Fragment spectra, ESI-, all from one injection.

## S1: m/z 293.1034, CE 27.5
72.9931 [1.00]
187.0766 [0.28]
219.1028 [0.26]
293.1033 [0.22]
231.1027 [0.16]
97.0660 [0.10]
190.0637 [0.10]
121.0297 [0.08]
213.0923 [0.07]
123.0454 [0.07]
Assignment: Composition C15H17O6-; not identified further.
Assigned peaks: 72.9931 = C2HO3- | 97.0660 = C6H9O- | 121.0297 = C7H5O2- | 123.0454 = C7H7O2- | 187.0766 = C12H11O2- | 213.0923 = C14H13O2- (CH4O4 lost) | 219.1028 = C13H15O3- (C2H2O3 lost) | 231.1027 = C14H15O3- (CH2O3 lost) | 293.1033 = C15H17O6- precursor

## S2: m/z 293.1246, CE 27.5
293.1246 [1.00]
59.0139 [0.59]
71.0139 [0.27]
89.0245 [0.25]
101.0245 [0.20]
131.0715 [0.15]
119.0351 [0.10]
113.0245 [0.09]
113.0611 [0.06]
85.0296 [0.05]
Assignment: Composition C12H21O8-; not identified further.
Assigned peaks: 59.0139 = C2H3O2- | 71.0139 = C3H3O2- | 85.0296 = C4H5O2- | 89.0245 = C3H5O3- | 101.0245 = C4H5O3- | 113.0245 = C5H5O3- | 113.0611 = C6H9O2- | 119.0351 = C4H7O4- | 131.0715 = C6H11O3- | 293.1246 = C12H21O8- precursor

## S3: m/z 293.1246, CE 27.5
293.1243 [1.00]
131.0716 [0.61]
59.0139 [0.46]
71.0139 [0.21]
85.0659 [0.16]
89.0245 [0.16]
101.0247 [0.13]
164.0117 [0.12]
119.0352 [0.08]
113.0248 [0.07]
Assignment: Composition C12H21O8-; not identified further.
Assigned peaks: 59.0139 = C2H3O2- | 71.0139 = C3H3O2- | 85.0659 = C5H9O- | 89.0245 = C3H5O3- | 101.0247 = C4H5O3- | 113.0248 = C5H5O3- | 119.0352 = C4H7O4- | 131.0716 = C6H11O3- | 293.1243 = C12H21O8- precursor

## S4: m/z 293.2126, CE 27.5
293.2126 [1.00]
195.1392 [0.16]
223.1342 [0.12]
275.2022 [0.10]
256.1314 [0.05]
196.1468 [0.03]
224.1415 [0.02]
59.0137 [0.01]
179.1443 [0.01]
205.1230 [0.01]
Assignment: [M-H]- of FA 18:3;O, C18H30O3; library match, given at the level the spectrum supports. Belongs to fatty acid. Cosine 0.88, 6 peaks.
Assigned peaks: 59.0137 = C2H3O2- | 179.1443 = C12H19O- | 195.1392 = C12H19O2- (C6H10O lost) | 223.1342 = C13H19O3- (C5H10 lost) | 275.2022 = C18H27O2- (H2O lost) | 293.2126 = C18H29O3- precursor

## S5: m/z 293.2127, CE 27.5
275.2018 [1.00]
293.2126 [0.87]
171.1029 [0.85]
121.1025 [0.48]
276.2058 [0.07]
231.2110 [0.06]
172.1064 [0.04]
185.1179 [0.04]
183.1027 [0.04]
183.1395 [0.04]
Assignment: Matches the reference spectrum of FA 18:3;O: C18H30O3, ion [M-H]-. Compound class: fatty acid. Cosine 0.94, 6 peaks.
Assigned peaks: 121.1025 = C9H13- | 171.1029 = C9H15O3- | 185.1179 = C10H17O3- | 275.2018 = C18H27O2- (H2O lost) | 293.2126 = C18H29O3- precursor

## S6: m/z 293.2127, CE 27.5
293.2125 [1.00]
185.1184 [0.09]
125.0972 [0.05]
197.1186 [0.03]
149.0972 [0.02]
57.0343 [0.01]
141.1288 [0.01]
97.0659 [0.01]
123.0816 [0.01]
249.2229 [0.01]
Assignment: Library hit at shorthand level: FA 18:3;O | C18H30O3 | [M-H]-. (fatty acid). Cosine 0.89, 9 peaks.
Assigned peaks: 125.0972 = C8H13O- | 141.1288 = C9H17O- | 149.0972 = C10H13O- | 185.1184 = C10H17O3- | 197.1186 = C11H17O3- (C7H12 lost) | 249.2229 = C17H29O- (CO2 lost) | 293.2125 = C18H29O3- precursor

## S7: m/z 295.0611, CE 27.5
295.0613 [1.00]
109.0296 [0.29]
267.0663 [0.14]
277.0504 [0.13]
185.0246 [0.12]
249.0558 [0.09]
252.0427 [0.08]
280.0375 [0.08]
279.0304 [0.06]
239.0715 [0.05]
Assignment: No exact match. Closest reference: Brazilein, O=C1C=CC2=C3c4cc(O)c(O)cc4CC3(O)COC2=C1 ([M-H]- 283.0612), shifted by +12.0000 (+C). (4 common, 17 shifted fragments) Formula C17H12O5, [M-H]-. Treat the relationship as a lead only.
Assigned peaks: 109.0296 = C6H5O2- | 239.0715 = C15H11O3- (C2O2 lost) | 249.0558 = C16H9O3- (CH2O2 lost) | 252.0427 = C15H8O4-• | 267.0663 = C16H11O4- (CO lost) | 277.0504 = C17H9O4- (H2O lost) | 295.0613 = C17H11O5- precursor

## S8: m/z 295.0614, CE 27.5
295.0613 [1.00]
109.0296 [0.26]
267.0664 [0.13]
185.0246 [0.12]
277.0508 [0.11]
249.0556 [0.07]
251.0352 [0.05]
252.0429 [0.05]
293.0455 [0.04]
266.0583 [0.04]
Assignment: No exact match. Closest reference: Brazilein, O=C1C=CC2=C3c4cc(O)c(O)cc4CC3(O)COC2=C1 ([M-H]- 283.0612), shifted by +12.0000 (+C). 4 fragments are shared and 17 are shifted. So [M-H]- of C17H12O5. The formula is firmer than the structure.
Assigned peaks: 109.0296 = C6H5O2- | 249.0556 = C16H9O3- (CH2O2 lost) | 252.0429 = C15H8O4-• | 266.0583 = C16H10O4-• | 267.0664 = C16H11O4- (CO lost) | 277.0508 = C17H9O4- (H2O lost) | 295.0613 = C17H11O5- precursor

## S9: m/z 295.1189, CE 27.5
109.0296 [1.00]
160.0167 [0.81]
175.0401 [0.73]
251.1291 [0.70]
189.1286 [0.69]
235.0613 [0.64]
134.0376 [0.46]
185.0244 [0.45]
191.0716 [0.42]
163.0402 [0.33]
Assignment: Ion C15H19O6-, likely [M-H]- of C15H20O6; structure open.
Assigned peaks: 109.0296 = C6H5O2- | 134.0376 = C8H6O2-• | 163.0402 = C9H7O3- | 175.0401 = C10H7O3- | 189.1286 = C13H17O- | 191.0716 = C11H11O3- | 235.0613 = C12H11O5- (C3H8O lost) | 251.1291 = C14H19O4- (CO2 lost)

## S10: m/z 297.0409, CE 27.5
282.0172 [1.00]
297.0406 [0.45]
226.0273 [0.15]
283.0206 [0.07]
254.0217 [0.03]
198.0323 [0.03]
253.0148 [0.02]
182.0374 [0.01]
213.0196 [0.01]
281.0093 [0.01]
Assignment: Ion C16H9O6-, likely [M-H]- of C16H10O6; structure open.
Possible structures for C16H10O6 [M-H]- (probability): 0.07 1,9-dihydroxy-3-methoxy-[1]benzofuro[3,2-c]chromen-6-one, COc1cc(O)c2c(c1)oc(=O)c1c3ccc(O)cc3oc21 | 0.06 8,9-dihydroxy-10-methoxy-[1]benzofuro[3,2-c]chromen-6-one, COc1c(O)c(O)cc2c1oc1c3ccccc3oc(=O)c21 | 0.87 other

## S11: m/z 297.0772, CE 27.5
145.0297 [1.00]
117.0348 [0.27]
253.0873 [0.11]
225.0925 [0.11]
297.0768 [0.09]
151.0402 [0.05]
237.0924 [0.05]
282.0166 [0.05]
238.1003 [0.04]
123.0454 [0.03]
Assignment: Ion C17H13O5-, likely [M-H]- of C17H14O5; structure open.
Assigned peaks: 117.0348 = C8H5O- | 145.0297 = C9H5O2- | 151.0402 = C8H7O3- | 225.0925 = C15H13O2- (C2O3 lost) | 253.0873 = C16H13O3- (CO2 lost) | 297.0768 = C17H13O5- precursor

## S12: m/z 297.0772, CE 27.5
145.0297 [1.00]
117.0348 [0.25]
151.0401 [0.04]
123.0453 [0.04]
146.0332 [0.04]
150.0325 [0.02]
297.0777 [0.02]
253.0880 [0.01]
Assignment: Ion C17H13O5-, likely [M-H]- of C17H14O5; structure open.
Assigned peaks: 117.0348 = C8H5O- | 145.0297 = C9H5O2- | 151.0401 = C8H7O3- | 297.0777 = C17H13O5- precursor

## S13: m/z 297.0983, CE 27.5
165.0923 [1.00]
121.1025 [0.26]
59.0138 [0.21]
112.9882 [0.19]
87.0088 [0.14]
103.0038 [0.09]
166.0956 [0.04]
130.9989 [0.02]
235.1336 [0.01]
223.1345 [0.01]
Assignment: Ion C14H17O7-, likely [M-H]- of C14H18O7; structure open.
Assigned peaks: 59.0138 = C2H3O2- | 87.0088 = C3H3O3- | 103.0038 = C3H3O4- | 112.9882 = C4HO4- | 121.1025 = C9H13- | 165.0923 = C10H13O2-

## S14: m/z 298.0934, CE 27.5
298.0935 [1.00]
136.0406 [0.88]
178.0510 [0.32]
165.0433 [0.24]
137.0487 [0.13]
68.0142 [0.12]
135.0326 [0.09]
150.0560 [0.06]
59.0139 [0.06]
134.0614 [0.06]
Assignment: Ion C13H16NO7-, likely [M-H]- of C13H17NO7; structure open.
Assigned peaks: 59.0139 = C2H3O2- | 68.0142 = C3H2NO- | 134.0614 = C8H8NO- | 135.0326 = C7H5NO2-• | 136.0406 = C7H6NO2- | 137.0487 = C7H7NO2-• | 150.0560 = C8H8NO2- | 165.0433 = C8H7NO3-• | 178.0510 = C9H8NO3- | 298.0935 = C13H16NO7- precursor

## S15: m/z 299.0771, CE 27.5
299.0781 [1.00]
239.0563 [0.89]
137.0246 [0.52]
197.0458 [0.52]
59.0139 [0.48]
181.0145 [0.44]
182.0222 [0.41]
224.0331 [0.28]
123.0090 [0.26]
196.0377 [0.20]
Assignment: Composition C13H15O8-; not identified further.
Assigned peaks: 59.0139 = C2H3O2- | 137.0246 = C7H5O3- | 181.0145 = C8H5O5- | 182.0222 = C8H6O5-• | 196.0377 = C9H8O5-• | 197.0458 = C9H9O5- | 224.0331 = C10H8O6-• | 239.0563 = C11H11O6- (C2H4O2 lost) | 299.0781 = C13H15O8- precursor

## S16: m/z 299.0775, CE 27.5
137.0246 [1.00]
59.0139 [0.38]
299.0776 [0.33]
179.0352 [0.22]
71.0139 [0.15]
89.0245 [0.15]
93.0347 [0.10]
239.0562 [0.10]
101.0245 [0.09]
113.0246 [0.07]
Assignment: Composition C13H15O8-; not identified further.
Assigned peaks: 59.0139 = C2H3O2- | 71.0139 = C3H3O2- | 89.0245 = C3H5O3- | 93.0347 = C6H5O- | 101.0245 = C4H5O3- | 113.0246 = C5H5O3- | 137.0246 = C7H5O3- | 179.0352 = C9H7O4- | 239.0562 = C11H11O6- (C2H4O2 lost) | 299.0776 = C13H15O8- precursor

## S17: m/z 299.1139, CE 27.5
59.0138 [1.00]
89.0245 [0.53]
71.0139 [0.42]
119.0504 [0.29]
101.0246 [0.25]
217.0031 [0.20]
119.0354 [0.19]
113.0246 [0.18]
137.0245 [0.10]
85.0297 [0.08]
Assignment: C14H20O7, seen as [M-H]-. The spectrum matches Salidroside, OCC1OC(OCCc2ccc(O)cc2)C(O)C(O)C1O (MSI level 2). Isomers are not excluded. (Organic oxygen compounds > Organooxygen compounds).
Assigned peaks: 59.0138 = C2H3O2- | 71.0139 = C3H3O2- | 85.0297 = C4H5O2- | 89.0245 = C3H5O3- | 101.0246 = C4H5O3- | 113.0246 = C5H5O3- | 119.0354 = C4H7O4- | 119.0504 = C8H7O-

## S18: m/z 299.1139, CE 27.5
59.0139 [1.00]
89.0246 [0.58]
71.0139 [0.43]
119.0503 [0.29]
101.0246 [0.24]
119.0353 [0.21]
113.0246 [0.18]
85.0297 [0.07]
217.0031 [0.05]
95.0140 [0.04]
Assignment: Level 2: Salidroside | C14H20O7 | [M-H]- | C1(O)C(OCCc2ccc(O)cc2)OC(CO)C(O)C1O A positional isomer or stereoisomer could give the same spectrum. Class: Organic oxygen compounds / Organooxygen compounds.
Assigned peaks: 59.0139 = C2H3O2- | 71.0139 = C3H3O2- | 85.0297 = C4H5O2- | 89.0246 = C3H5O3- | 95.0140 = C5H3O2- | 101.0246 = C4H5O3- | 113.0246 = C5H5O3- | 119.0353 = C4H7O4- | 119.0503 = C8H7O-

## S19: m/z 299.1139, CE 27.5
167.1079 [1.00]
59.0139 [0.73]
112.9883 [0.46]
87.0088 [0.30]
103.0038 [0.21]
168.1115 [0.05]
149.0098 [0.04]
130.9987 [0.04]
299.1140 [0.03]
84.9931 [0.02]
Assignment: Ion C14H19O7-, likely [M-H]- of C14H20O7; structure open.
Assigned peaks: 59.0139 = C2H3O2- | 87.0088 = C3H3O3- | 103.0038 = C3H3O4- | 112.9883 = C4HO4- | 167.1079 = C10H15O2- | 299.1140 = C14H19O7- precursor

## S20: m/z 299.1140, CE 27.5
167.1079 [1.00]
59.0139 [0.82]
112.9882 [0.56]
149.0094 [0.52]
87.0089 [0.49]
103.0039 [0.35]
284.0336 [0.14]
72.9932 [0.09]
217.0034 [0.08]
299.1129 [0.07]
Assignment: Ion C14H19O7-, likely [M-H]- of C14H20O7; structure open.
Assigned peaks: 59.0139 = C2H3O2- | 72.9932 = C2HO3- | 87.0089 = C3H3O3- | 103.0039 = C3H3O4- | 112.9882 = C4HO4- | 149.0094 = C4H5O6- | 167.1079 = C10H15O2- | 299.1129 = C14H19O7- precursor

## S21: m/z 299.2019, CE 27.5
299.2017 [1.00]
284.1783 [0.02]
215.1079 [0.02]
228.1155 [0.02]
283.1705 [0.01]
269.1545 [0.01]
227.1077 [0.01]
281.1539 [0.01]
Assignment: Ion C20H27O2-, likely [M-H]- of C20H28O2; structure open. Likely class: Prenol lipids.
Possible structures for C20H28O2 [M-H]- (probability): 0.27 Sugiol, CC(C)c1cc2c(cc1O)C1(C)CCCC(C)(C)C1CC2=O | 0.17 CC(C)c1cc2c(cc1O)C1(C)CCCC(C)(C)C1C(=O)C2 | 0.13 CC(C)c1cc2c(cc1O)C(=O)CC1C(C)(C)CCCC21C | 0.05 CCc1cc2c(cc1OC)C(=O)CC1C(C)(C)CCCC21C | 0.38 other
Assigned peaks: 215.1079 = C14H15O2- (C6H12 lost) | 227.1077 = C15H15O2- (C5H12 lost) | 228.1155 = C15H16O2-• | 269.1545 = C18H21O2- (C2H6 lost) | 283.1705 = C19H23O2- (CH4 lost) | 284.1783 = C19H24O2-• | 299.2017 = C20H27O2- precursor

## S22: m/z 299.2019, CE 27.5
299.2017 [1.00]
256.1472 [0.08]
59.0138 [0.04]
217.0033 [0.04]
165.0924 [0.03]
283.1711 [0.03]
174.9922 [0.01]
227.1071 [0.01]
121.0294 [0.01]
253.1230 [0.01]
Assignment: Ion C20H27O2-, likely [M-H]- of C20H28O2; structure open.
Possible structures for C20H28O2 [M-H]- (probability): 0.24 CC(C)c1cc2c(c(O)c1O)CC1=CCCC(C)(C)C1CC2 | 0.17 CCCCc1cc(O)c2c(c1)OC(C)(C)C1=C2CC(C)CC1 | 0.04 CC1=C(C)C2CCc3c(O)c(C(C)C)cc(O)c3C2(C)CC1 (in silico) | 0.55 other
Assigned peaks: 59.0138 = C2H3O2- | 121.0294 = C7H5O2- | 165.0924 = C10H13O2- | 227.1071 = C15H15O2- (C5H12 lost) | 256.1472 = C17H20O2-• | 283.1711 = C19H23O2- (CH4 lost) | 299.2017 = C20H27O2- precursor

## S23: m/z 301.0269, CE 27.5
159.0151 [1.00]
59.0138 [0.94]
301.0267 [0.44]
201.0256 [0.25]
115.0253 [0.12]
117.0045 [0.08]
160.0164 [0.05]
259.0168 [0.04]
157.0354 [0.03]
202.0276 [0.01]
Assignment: Unassigned.

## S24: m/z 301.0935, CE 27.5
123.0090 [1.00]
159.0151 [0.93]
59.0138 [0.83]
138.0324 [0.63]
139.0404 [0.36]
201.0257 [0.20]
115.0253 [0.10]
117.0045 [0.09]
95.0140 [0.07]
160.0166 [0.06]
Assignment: Ion C13H17O8-, likely [M-H]- of C13H18O8; structure open. Likely class: Organooxygen compounds.
Possible structures for C13H18O8 [M-H]- (probability): 0.17 Tachioside, COc1cc(OC2OC(CO)C(O)C(O)C2O)ccc1O | 0.05 Methoxybenzenediol + O-Hex, COc1cc(O)ccc1OC1OC(CO)C(O)C(O)C1O | 0.78 other
Assigned peaks: 59.0138 = C2H3O2- | 95.0140 = C5H3O2- | 138.0324 = C7H6O3-• | 139.0404 = C7H7O3- | 159.0151 = C2H7O8-

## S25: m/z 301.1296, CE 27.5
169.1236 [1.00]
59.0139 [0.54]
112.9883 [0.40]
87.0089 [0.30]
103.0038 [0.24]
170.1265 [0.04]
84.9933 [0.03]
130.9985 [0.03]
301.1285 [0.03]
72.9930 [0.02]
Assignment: Ion C14H21O7-, likely [M-H]- of C14H22O7; structure open.
Assigned peaks: 59.0139 = C2H3O2- | 87.0089 = C3H3O3- | 103.0038 = C3H3O4- | 112.9883 = C4HO4- | 169.1236 = C10H17O2- | 301.1285 = C14H21O7- precursor

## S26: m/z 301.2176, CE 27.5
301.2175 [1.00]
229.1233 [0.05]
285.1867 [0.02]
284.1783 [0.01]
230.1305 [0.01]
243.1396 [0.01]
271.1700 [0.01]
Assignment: Composition C20H29O2-; not identified further.
Assigned peaks: 229.1233 = C15H17O2- (C5H12 lost) | 230.1305 = C15H18O2-• | 243.1396 = C16H19O2- (C4H10 lost) | 271.1700 = C18H23O2- (C2H6 lost) | 285.1867 = C19H25O2- (CH4 lost) | 301.2175 = C20H29O2- precursor

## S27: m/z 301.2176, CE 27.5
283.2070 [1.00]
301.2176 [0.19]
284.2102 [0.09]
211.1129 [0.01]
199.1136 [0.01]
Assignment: Composition C20H29O2-; not identified further.
Assigned peaks: 283.2070 = C20H27O- (H2O lost) | 301.2176 = C20H29O2- precursor

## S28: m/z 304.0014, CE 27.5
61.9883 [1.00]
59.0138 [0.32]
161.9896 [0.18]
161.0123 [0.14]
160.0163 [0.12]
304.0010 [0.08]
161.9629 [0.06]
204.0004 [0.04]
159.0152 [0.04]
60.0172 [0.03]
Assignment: Unassigned.

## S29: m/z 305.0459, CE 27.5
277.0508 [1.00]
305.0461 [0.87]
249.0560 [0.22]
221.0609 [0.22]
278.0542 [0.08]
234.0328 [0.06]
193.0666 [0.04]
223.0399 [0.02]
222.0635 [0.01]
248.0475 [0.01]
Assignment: Ion C18H9O5-, likely [M-H]- of C18H10O5; structure open.
Possible structures for C18H10O5 [M-H]- (probability): 0.17 11-hydroxy-5-methylnaphtho[2,3-h]chromene-4,7,12-trione, Cc1cc2c(c3occc(=O)c13)C(=O)c1c(O)cccc1C2=O | 0.03 O=C1c2ccccc2C(=O)c2c1cc1oc3c(c1c2O)CCO3 (in silico) | 0.80 other
Assigned peaks: 221.0609 = C15H9O2- (C3O3 lost) | 249.0560 = C16H9O3- (C2O2 lost) | 277.0508 = C17H9O4- (CO lost) | 305.0461 = C18H9O5- precursor

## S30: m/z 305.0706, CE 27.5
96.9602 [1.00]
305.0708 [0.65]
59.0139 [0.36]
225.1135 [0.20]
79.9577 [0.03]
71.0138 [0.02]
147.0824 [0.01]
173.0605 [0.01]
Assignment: Composition C12H17O7S-; not identified further.
Assigned peaks: 59.0139 = C2H3O2- | 96.9602 = HO4S- | 225.1135 = C12H17O4- (SO3 lost) | 305.0708 = C12H17O7S- precursor

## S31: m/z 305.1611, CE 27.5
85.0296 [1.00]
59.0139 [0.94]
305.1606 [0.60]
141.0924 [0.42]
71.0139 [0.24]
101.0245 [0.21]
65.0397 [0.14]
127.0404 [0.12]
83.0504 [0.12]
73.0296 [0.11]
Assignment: Ion C14H25O7-, likely [M-H]- of C14H26O7; structure open.
Assigned peaks: 59.0139 = C2H3O2- | 65.0397 = C5H5- | 71.0139 = C3H3O2- | 73.0296 = C3H5O2- | 83.0504 = C5H7O- | 85.0296 = C4H5O2- | 101.0245 = C4H5O3- | 127.0404 = C6H7O3- | 141.0924 = C8H13O2- | 305.1606 = C14H25O7- precursor

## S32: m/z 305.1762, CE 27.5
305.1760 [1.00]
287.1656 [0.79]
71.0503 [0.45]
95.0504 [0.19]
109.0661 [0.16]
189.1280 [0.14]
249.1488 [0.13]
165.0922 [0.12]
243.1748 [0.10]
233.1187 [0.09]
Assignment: Ion C18H25O4-, likely [M-H]- of C18H26O4; structure open.
Possible structures for C18H26O4 [M-H]- (probability): 0.09 CCC(O)C=CC1C(=O)C=CC1CC=CCCCCC(=O)O | 0.05 CCC(=O)C=CC1=C(CCCCCCCC(=O)O)C(=O)CC1 (in silico) | 0.86 other
Assigned peaks: 71.0503 = C4H7O- | 95.0504 = C6H7O- | 109.0661 = C7H9O- | 165.0922 = C10H13O2- | 189.1280 = C13H17O- | 233.1187 = C14H17O3- (C4H8O lost) | 243.1748 = C17H23O- (CH2O3 lost) | 287.1656 = C18H23O3- (H2O lost) | 305.1760 = C18H25O4- precursor

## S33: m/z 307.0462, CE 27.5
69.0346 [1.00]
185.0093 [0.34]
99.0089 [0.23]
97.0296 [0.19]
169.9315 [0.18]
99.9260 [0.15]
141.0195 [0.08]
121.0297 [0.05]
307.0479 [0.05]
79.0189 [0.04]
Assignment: Ion C14H11O8-, likely [M-H]- of C14H12O8; structure open.
Assigned peaks: 69.0346 = C4H5O- | 79.0189 = C5H3O- | 97.0296 = C5H5O2- | 99.0089 = C4H3O3- | 121.0297 = C7H5O2- | 141.0195 = C6H5O4- | 185.0093 = C7H5O6- | 307.0479 = C14H11O8- precursor

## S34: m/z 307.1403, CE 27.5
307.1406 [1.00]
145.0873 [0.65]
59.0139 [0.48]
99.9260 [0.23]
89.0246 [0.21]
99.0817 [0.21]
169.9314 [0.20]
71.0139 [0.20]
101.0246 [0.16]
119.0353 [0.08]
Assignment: Ion C13H23O8-, likely [M-H]- of C13H24O8; structure open. Likely class: Fatty Acyls.
Assigned peaks: 59.0139 = C2H3O2- | 71.0139 = C3H3O2- | 89.0246 = C3H5O3- | 99.0817 = C6H11O- | 101.0246 = C4H5O3- | 119.0353 = C4H7O4- | 145.0873 = C7H13O3- | 307.1406 = C13H23O8- precursor

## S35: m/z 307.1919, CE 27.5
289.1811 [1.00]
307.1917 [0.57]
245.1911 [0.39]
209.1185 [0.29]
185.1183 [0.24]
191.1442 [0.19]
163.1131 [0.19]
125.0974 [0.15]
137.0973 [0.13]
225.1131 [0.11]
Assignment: Composition C18H27O4-; not identified further.
Assigned peaks: 125.0974 = C8H13O- | 137.0973 = C9H13O- | 163.1131 = C11H15O- | 185.1183 = C10H17O3- | 191.1442 = C13H19O- | 209.1185 = C12H17O3- (C6H10O lost) | 225.1131 = C12H17O4- (C6H10 lost) | 245.1911 = C17H25O- (CH2O3 lost) | 289.1811 = C18H25O3- (H2O lost) | 307.1917 = C18H27O4- precursor

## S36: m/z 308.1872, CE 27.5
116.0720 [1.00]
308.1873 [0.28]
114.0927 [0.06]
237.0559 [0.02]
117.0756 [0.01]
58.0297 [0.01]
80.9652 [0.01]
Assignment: Ion C17H26NO4-, likely [M-H]- of C17H27NO4; structure open. Likely class: Carboxylic acids and derivatives.
Possible structures for C17H27NO4 [M-H]- (probability): 0.16 CCC=CCC1C(=O)CCC1CC(=O)NC(C(=O)O)C(C)C (in silico) | 0.84 other
Assigned peaks: 114.0927 = C6H12NO- | 116.0720 = C5H10NO2- | 308.1873 = C17H26NO4- precursor

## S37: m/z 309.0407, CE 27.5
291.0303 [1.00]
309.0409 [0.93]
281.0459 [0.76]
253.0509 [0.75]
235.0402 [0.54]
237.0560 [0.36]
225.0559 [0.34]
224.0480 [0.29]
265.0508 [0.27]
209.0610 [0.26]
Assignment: Composition C17H9O6-; not identified further.
Assigned peaks: 209.0610 = C14H9O2- (C3O4 lost) | 224.0480 = C14H8O3-• | 225.0559 = C14H9O3- (C3O3 lost) | 237.0560 = C15H9O3- (C2O3 lost) | 253.0509 = C15H9O4- (C2O2 lost) | 265.0508 = C16H9O4- (CO2 lost) | 281.0459 = C16H9O5- (CO lost) | 309.0409 = C17H9O6- precursor

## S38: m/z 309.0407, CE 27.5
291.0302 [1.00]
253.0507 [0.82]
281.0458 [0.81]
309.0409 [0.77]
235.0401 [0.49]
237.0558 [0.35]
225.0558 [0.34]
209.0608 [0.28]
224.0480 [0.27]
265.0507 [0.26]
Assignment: Composition C17H9O6-; not identified further.
Assigned peaks: 209.0608 = C14H9O2- (C3O4 lost) | 224.0480 = C14H8O3-• | 225.0558 = C14H9O3- (C3O3 lost) | 237.0558 = C15H9O3- (C2O3 lost) | 253.0507 = C15H9O4- (C2O2 lost) | 265.0507 = C16H9O4- (CO2 lost) | 281.0458 = C16H9O5- (CO lost) | 309.0409 = C17H9O6- precursor
